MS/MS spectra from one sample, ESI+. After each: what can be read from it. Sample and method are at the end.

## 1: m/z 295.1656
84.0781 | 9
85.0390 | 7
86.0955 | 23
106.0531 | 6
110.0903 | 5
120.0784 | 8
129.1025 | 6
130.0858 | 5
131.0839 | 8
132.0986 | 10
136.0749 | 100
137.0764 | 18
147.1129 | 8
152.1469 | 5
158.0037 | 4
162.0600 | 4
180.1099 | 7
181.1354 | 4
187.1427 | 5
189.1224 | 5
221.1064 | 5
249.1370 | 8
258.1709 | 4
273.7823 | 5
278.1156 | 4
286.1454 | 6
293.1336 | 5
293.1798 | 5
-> Ion C15H23N2O4+, likely [M+H]+ of C15H22N2O4; structure open. Class: Carboxylic acids and derivatives. Estimated probability 0.91. tR 136 s.
Annotated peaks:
  85.0390 C3H5N2O+
  86.0955 C5H12N+
  130.0858 C6H12NO2+
  131.0839 C10H11+
  136.0749 C8H10NO+
  187.1427 C9H19N2O2+
  189.1224 C8H17N2O3+

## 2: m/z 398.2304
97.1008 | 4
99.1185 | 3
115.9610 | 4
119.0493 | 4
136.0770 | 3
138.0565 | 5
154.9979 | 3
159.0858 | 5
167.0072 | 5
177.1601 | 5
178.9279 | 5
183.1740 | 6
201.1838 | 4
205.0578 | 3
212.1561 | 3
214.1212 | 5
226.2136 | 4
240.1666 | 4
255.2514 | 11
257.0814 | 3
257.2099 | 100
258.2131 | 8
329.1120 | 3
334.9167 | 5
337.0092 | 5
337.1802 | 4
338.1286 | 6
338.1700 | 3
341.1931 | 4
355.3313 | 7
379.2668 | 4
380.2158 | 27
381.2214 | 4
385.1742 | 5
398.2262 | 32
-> Lipid: LPE 12:0 (C17H36NO7P, [M+H]+). The spectrum gives chain length, not branching or attachment site. tR 281 s.
Annotated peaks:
  97.1008 C7H13+
  201.1838 C12H25O2+
  214.1212 C14H16NO+
  257.2099 C15H29O3+
  380.2158 C17H35NO6P+ (loss of H2O)
  398.2262 C17H37NO7P+ precursor

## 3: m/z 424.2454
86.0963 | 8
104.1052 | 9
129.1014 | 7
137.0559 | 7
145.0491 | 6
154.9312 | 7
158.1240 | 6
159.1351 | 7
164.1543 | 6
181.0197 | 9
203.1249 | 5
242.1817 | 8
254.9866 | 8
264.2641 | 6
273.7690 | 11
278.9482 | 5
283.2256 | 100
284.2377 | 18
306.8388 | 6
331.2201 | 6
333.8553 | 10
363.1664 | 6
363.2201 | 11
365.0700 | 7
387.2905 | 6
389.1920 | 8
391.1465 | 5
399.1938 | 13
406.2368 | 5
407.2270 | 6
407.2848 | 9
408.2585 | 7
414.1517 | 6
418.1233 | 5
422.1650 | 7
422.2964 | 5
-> lysophosphatidylethanolamine; LPE 14:1; C19H38NO7P; [M+H]+. The chain is known only by its carbons and double bonds. tR 293 s.
Annotated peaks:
  145.0491 C6H9O4+
  283.2256 C17H31O3+

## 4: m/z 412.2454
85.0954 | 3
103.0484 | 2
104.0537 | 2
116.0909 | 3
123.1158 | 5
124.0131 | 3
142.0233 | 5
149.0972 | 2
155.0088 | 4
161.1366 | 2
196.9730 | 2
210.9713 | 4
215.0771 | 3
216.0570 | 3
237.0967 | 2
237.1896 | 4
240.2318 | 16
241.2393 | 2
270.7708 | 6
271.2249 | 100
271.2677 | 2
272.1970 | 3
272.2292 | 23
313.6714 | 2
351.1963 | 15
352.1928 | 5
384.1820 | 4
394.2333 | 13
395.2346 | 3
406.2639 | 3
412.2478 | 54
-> lysophosphatidylethanolamine; LPE 13:0; C18H38NO7P; [M+H]+. The spectrum gives chain length, not branching or attachment site. tR 295 s.
Annotated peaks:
  123.1158 C9H15+
  271.2249 C16H31O3+
  394.2333 C18H37NO6P+ (loss of H2O)

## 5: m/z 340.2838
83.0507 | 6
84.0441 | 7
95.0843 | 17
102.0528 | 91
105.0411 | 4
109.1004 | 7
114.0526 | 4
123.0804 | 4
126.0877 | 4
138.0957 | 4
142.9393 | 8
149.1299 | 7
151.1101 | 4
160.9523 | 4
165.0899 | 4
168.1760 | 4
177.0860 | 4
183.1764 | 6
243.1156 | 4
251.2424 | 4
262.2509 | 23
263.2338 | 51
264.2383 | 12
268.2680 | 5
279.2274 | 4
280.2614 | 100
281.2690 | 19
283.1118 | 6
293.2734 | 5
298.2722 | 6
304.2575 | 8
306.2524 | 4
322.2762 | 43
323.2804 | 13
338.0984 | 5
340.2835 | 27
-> Ion formula C20H38NO3+; adduct and structure open. Estimated probability 1.00. tR 324 s.
Annotated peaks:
  84.0441 C4H6NO+
  95.0843 C7H11+
  109.1004 C8H13+
  123.0804 C8H11O+
  165.0899 C10H13O2+
  262.2509 C18H32N+ (loss of C2H6O3)
  263.2338 C18H31O+ (loss of C2H7NO2)
  280.2614 C18H34NO+ (loss of C2H4O2)
  298.2722 C18H36NO2+ (loss of C2H2O)
  340.2835 C20H38NO3+ precursor
Ranked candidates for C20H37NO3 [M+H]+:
  N-[(E,2S)-1-hydroxy-3-oxooctadec-4-en-2-yl]acetamide, CCCCCCCCCCCCCC=CC(=O)C(CO)NC(C)=O, p=0.33
  none of these, p=0.67

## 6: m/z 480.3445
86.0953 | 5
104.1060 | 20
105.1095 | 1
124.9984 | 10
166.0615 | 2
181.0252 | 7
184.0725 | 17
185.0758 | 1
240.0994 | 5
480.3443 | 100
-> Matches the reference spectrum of LPC O-16:1: C24H50NO6P, ion [M+H]+. The chain is known only by its carbons and double bonds. Belongs to ether lysophosphatidylcholine. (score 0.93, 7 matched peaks). tR 360 s.
Annotated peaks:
  86.0953 C5H12N+
  104.1060 C5H14NO+
  124.9984 C2H6O4P+
  166.0615 C5H13NO3P+
  181.0252 C5H10O5P+
  184.0725 C5H15NO4P+
  480.3443 C24H51NO6P+ precursor

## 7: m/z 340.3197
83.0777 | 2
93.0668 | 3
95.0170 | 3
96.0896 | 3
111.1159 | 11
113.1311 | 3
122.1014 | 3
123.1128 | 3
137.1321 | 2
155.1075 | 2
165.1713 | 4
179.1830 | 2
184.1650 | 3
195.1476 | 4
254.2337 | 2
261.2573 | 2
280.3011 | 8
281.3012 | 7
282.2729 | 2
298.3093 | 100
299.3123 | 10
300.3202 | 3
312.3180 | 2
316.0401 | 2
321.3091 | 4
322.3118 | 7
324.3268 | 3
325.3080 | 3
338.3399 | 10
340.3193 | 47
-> Ion formula C21H42NO2+; adduct and structure open. Estimated probability 1.00. tR 463 s.
Annotated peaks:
  111.1159 C8H15+
  298.3093 C19H40NO+ (loss of C2H2O)
  340.3193 C21H42NO2+ precursor

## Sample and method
Organism or sample type: Homo sapiens
Instrument: maXis
Study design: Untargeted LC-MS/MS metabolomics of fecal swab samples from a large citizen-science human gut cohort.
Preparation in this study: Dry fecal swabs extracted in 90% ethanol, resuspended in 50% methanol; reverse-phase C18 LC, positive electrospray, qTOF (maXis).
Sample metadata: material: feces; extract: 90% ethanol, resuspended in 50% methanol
Project: AmericanGut3K dataset
Keywords: Fecal
Repository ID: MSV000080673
